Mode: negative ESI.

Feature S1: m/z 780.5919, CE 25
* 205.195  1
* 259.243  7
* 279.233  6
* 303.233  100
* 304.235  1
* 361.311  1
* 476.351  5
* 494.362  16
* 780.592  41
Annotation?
Likely formula C45H84NO7P ([M-H]-, ion C45H83NO7P-). Confidence 0.99. It comes off at 719 s.

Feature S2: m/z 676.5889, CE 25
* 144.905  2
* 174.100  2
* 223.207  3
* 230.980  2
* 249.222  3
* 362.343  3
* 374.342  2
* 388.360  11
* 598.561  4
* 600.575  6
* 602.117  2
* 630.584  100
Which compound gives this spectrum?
The ion is C42H78NO5-. Class: Sphingolipids. Confidence 1.00. It comes off at 710 s.

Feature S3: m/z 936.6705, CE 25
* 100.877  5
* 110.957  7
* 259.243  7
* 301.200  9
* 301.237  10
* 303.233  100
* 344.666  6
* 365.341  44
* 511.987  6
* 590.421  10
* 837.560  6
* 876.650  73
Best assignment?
Lipid: PC 20:4_24:1 (C52H94NO8P, [M+HCOO]-). It comes off at 717 s.

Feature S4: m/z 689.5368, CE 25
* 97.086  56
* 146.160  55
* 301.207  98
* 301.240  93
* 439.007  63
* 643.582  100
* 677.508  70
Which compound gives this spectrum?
Not annotated. It comes off at 715 s.

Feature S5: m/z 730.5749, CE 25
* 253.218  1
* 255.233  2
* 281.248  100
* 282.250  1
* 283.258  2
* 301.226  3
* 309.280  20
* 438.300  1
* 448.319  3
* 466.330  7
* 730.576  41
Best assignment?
Likely formula C41H82NO7P ([M-H]-, ion C41H81NO7P-). Class: Glycerophospholipids. Confidence 0.99. It comes off at 715 s.

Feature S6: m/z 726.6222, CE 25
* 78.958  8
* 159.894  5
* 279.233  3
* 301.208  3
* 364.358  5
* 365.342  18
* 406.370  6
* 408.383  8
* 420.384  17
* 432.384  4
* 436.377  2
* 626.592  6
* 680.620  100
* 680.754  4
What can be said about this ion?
Likely formula C42H83NO5 ([M+HCOO]-, ion C43H84NO7-). Class: Sphingolipids. Confidence 0.98. It comes off at 714 s.

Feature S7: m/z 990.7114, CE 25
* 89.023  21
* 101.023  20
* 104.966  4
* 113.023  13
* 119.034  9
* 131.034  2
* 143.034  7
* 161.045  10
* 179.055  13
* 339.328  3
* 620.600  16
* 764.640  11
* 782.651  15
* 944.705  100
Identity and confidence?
The ion is C53H100NO15-. Class: Sphingolipids. Confidence 0.97. It comes off at 713 s.

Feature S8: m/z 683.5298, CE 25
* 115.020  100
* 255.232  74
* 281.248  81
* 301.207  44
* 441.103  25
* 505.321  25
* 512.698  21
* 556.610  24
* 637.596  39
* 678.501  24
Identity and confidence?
No confident match or formula. It comes off at 714 s.

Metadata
Species: Mus musculus
Instrument: Thermo Q Exactive Plus Orbitrap
This injection: treatment: 24 h fasting, no NAC; method: negative mode, reversed phase C18; genotype: wild type; material: liver; chromatography: Reversed phase; ACQUITY UPLC CSH C18 (100 x 2.1mm,1.7um)
Data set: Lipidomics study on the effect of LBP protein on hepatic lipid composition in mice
